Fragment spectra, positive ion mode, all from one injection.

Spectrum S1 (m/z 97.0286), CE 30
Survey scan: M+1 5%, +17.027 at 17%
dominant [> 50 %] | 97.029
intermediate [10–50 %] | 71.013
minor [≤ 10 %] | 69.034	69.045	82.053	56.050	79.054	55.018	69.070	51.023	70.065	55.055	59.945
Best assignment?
Composition C5H5O2+; not identified further. May be an in-source fragment. Retention time: 2.3 min.
Peaks: 51.023 = C4H3+ (loss of CH2O2); 55.018 = C3H3O+ (loss of C2H2O); 69.034 = C4H5O+ (loss of CO); 71.013 = C3H3O2+ (loss of C2H2); 97.029 = precursor

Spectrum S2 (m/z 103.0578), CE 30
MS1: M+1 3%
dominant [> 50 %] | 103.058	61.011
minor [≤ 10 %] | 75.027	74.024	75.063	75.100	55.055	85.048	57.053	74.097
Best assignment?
Composition C5H11S+; not identified further. Retention time: 2.3 min.
Peaks: 55.055 = C4H7+ (loss of CH4S); 61.011 = C2H5S+ (loss of C3H6); 75.027 = C3H7S+ (loss of C2H4); 103.058 = precursor
Chance of each structure for C5H12OS [M+H-H2O]+: 0.21 4-methylsulanylbutan-2-ol, CSCCC(C)O; 0.07 4-(Methylthio)butanol, CSCCCCO; 0.72 none of these

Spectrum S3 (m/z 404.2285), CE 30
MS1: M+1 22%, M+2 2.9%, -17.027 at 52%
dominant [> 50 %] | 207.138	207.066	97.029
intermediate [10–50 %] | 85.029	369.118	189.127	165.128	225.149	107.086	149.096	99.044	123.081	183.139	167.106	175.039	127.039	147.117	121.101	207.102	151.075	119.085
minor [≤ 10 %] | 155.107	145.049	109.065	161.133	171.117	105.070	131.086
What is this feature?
C19H34NO8+; most likely C19H30O8 as [M+NH4]+. No structure assigned. Retention time: 2.3 min.
Peaks: 85.029 = C4H5O2+; 97.029 = C5H5O2+; 99.044 = C5H7O2+; 105.070 = C8H9+; 107.086 = C8H11+; 109.065 = C7H9O+; 119.085 = C9H11+; 121.101 = C9H13+; 123.081 = C8H11O+; 127.039 = C6H7O3+; 131.086 = C10H11+; 145.049 = C6H9O4+; 147.117 = C11H15+; 149.096 = C10H13O+; 151.075 = C9H11O2+; 155.107 = C9H15O2+; 161.133 = C12H17+; 165.128 = C11H17O+; 167.106 = C10H15O2+; 171.117 = C13H15+; 175.039 = C10H7O3+; 183.139 = C11H19O2+; 189.127 = C13H17O+; 207.066 = C11H11O4+; 207.102 = C12H15O3+; 207.138 = C13H19O2+; 225.149 = C13H21O3+
Chance of each structure for C19H30O8 [M+NH4]+: 0.09 CC(=O)C=CC12OC1(C)CC(OC1OC(CO)C(O)C(O)C1O)CC2(C)C; 0.03 Sonchuionoside C, CC(=O)C=CC1=C(C)C(O)C(OC2OC(CO)C(O)C(O)C2O)CC1(C)C; 0.88 none of these

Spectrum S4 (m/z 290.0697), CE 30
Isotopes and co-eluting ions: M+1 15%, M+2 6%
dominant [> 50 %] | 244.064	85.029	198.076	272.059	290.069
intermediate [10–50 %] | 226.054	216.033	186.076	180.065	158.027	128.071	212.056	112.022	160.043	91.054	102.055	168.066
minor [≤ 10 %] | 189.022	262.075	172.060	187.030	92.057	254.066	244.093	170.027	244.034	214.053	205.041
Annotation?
C11H16NO6S+; most likely C11H15NO6S as [M+H]+. No structure assigned. Class: Carboxylic acids and derivatives. Retention time: 2.3 min.
Peaks: 85.029 = C4H5O2+; 91.054 = C7H7+; 102.055 = C4H8NO2+; 112.022 = C5H6NS+; 128.071 = C6H10NO2+; 158.027 = C6H8NO2S+; 160.043 = C6H10NO2S+; 168.066 = C8H10NO3+; 172.060 = C7H10NO4+; 180.065 = C9H10NO3+; 186.076 = C8H12NO4+; 189.022 = C7H9O4S+; 198.076 = C9H12NO4+ (loss of C2H4O2S); 212.056 = C9H10NO5+ (loss of C2H6OS); 216.033 = C8H10NO4S+ (loss of C3H6O2); 226.054 = C10H12NO3S+ (loss of CH2O2 + H2O); 244.064 = C10H14NO4S+ (loss of CH2O2); 262.075 = C10H16NO5S+ (loss of CO); 272.059 = C11H14NO5S+ (loss of H2O); 290.069 = precursor

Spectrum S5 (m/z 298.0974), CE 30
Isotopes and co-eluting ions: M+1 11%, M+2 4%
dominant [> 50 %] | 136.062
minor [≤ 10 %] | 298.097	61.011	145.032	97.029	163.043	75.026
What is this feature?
C11H15N5O3S, seen as [M+H]+. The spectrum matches 5'-methylthioadenosine, CSCC1OC(n2cnc3c(N)ncnc32)C(O)C1O (MSI level 2). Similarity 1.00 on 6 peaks. Retention time: 2.3 min.
Peaks: 61.011 = C2H5S+; 75.026 = C3H7S+; 97.029 = C5H5O2+; 136.062 = C5H6N5+ protonated adenine; 145.032 = C6H9O2S+; 163.043 = C6H11O3S+ from *C1OC(CSC)C(O)C1O; 298.097 = precursor

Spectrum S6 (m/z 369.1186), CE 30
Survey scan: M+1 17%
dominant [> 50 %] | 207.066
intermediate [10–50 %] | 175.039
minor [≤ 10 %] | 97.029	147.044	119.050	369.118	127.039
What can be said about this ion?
Composition C17H21O9+; not identified further. Class: Cinnamic acids and derivatives. Retention time: 2.3 min.
Peaks: 97.029 = C5H5O2+; 147.044 = C9H7O2+; 175.039 = C10H7O3+; 207.066 = C11H11O4+; 369.118 = precursor

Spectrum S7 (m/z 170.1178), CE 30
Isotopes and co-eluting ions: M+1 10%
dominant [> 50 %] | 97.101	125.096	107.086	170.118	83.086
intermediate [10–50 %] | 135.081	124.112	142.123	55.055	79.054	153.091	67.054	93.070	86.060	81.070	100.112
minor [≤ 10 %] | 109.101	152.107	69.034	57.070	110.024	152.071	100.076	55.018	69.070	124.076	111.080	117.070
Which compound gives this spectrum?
Composition C9H16NO2+; not identified further. Retention time: 2.3 min.
Peaks: 55.018 = C3H3O+; 55.055 = C4H7+; 57.070 = C4H9+; 67.054 = C5H7+; 69.034 = C4H5O+; 69.070 = C5H9+; 79.054 = C6H7+ (loss of C3H9NO2); 81.070 = C6H9+ (loss of C3H7NO2); 83.086 = C6H11+ (loss of C3H5NO2); 86.060 = C4H8NO+ (loss of C5H8O); 93.070 = C7H9+ (loss of C2H7NO2); 97.101 = C7H13+ (loss of C2H3NO2); 100.076 = C5H10NO+ (loss of C4H6O); 100.112 = C6H14N+ (loss of C3H2O2); 107.086 = C8H11+ (loss of CH5NO2); 109.101 = C8H13+ (loss of CH3NO2); 124.076 = C7H10NO+ (loss of C2H6O); 124.112 = C8H14N+ (loss of CH2O2); 125.096 = C8H13O+ (loss of CH3NO); 135.081 = C9H11O+ (loss of H2O + NH3); 142.123 = C8H16NO+ (loss of CO); 152.107 = C9H14NO+ (loss of H2O); 153.091 = C9H13O2+ (loss of NH3); 170.118 = precursor

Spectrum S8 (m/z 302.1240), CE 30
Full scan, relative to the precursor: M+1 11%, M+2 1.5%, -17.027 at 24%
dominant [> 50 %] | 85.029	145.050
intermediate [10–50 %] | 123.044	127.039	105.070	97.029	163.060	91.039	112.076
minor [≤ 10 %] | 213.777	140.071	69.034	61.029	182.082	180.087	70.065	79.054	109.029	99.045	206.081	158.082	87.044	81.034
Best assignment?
Composition C13H20NO7+; not identified further. Class: Organooxygen compounds. Retention time: 2.3 min.
Peaks: 61.029 = C2H5O2+; 69.034 = C4H5O+; 79.054 = C6H7+; 85.029 = C4H5O2+; 91.039 = C3H7O3+; 97.029 = C5H5O2+; 99.045 = C5H7O2+; 105.070 = C8H9+; 109.029 = C6H5O2+; 123.044 = C7H7O2+; 127.039 = C6H7O3+; 145.050 = C6H9O4+; 163.060 = C6H11O5+; 180.087 = C6H14NO5+; 206.081 = C11H12NO3+ (loss of C2H8O4)

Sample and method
Species: Arabidopsis thaliana
Instrument: Thermo Q Exactive HF hybrid Orbitrap
Material: plant tissue
Method: HILIC amide, positive mode
Data set: Arabidopsis Nit1 knockout metabolomics
